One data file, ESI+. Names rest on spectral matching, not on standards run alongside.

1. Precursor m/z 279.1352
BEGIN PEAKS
mz:91.054 int:12 (C7H7+ loss of C7H12N2O4)
mz:116.071 int:100 (C5H10NO2+ loss of C9H9NO2)
mz:117.074 int:8
mz:119.049 int:12 (C8H7O+ loss of C6H12N2O3)
mz:136.076 int:100 (C8H10NO+ loss of C6H9NO3)
mz:137.080 int:11
mz:214.146 int:9
mz:242.140 int:7
mz:260.151 int:17
mz:279.135 int:27 (precursor)
END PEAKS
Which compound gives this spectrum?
C14H18N2O4, [M+H]+: tyrosyl-proline or an isomer (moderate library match). C1(C(=O)O)CCCN1C(=O)C(N)Cc1ccc(O)cc1. Retention 150 s.

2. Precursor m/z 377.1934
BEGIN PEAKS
mz:116.071 int:19 (C5H10NO2+)
mz:146.060 int:19 (C9H8NO+)
mz:188.072 int:35
mz:198.114 int:21
mz:216.123 int:63 (C10H18NO4+ loss of C6H11NO4)
mz:293.151 int:35 (C15H21N2O4+ loss of CH8O4)
mz:325.178 int:20
mz:341.172 int:100 (C16H25N2O6+ loss of 2 H2O)
mz:359.182 int:36 (C16H27N2O7+ loss of H2O)
mz:377.193 int:23 (precursor)
END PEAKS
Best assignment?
C16H29N2O8+; most likely C16H28N2O8 as [M+H]+. No structure assigned. Likely class: Carboxylic acids and derivatives. Confidence 0.91. Retention 150 s.

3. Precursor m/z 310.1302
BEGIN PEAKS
mz:83.050 int:24 (C5H7O+)
mz:86.098 int:25 (C5H12N+)
mz:120.081 int:54 (C8H10N+ loss of C7H10O6)
mz:158.098 int:29 (C11H12N+ loss of C4H8O6)
mz:166.087 int:46 (C9H12NO2+ loss of C6H8O4)
mz:169.137 int:27
mz:176.108 int:100 (C11H14NO+ loss of C4H6O5)
mz:213.125 int:70
mz:222.115 int:54
mz:310.133 int:45
END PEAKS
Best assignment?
C15H20NO6+; most likely C15H19NO6 as [M+H]+. No structure assigned. Confidence 0.92. Retention 151 s.
Candidates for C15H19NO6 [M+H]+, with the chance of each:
- 12% CC(=O)OC(C)C(NC(Cc1ccccc1)C(=O)O)C(=O)O
- 88% other

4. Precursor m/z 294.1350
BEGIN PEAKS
mz:86.097 int:100 (C5H12N+)
mz:120.082 int:34 (C8H10N+ loss of C7H10O5)
mz:132.081 int:10 (C9H10N+ loss of C6H10O5)
mz:145.074 int:12
mz:164.093 int:10 (C6H14NO4+ loss of C9H6O)
mz:166.087 int:9 (C9H12NO2+ loss of C6H8O3)
mz:248.131 int:24
mz:276.125 int:38
mz:277.124 int:11
mz:294.136 int:25 (precursor)
END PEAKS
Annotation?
The ion is C15H20NO5+. Confidence 0.99. Retention 155 s.

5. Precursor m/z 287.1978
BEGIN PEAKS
mz:86.060 int:10 (C4H8NO+)
mz:86.096 int:13 (C5H12N+)
mz:110.097 int:13 (C7H12N+ loss of C7H15NO4)
mz:128.108 int:87 (C7H14NO+ loss of C7H13NO3)
mz:129.105 int:15
mz:130.052 int:7
mz:142.123 int:100 (C8H16NO+ loss of C6H11NO3)
mz:143.122 int:12
mz:176.055 int:7
mz:287.200 int:11 (precursor)
END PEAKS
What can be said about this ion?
C14H27N2O4+; most likely C14H26N2O4 as [M+H]+. No structure assigned. Likely class: Carboxylic acids and derivatives. Confidence 0.91. Retention 161 s.

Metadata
Species: Homo sapiens
Instrument: maXis
Preparation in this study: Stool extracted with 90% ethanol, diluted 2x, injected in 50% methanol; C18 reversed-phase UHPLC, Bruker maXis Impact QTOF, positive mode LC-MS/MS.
Material: stool
Treatment: antibiotic use: <1 month
Extract: 90% ethanol
Cesarean delivery: No
Clinical group: rotavirus vaccine non-responder
Project: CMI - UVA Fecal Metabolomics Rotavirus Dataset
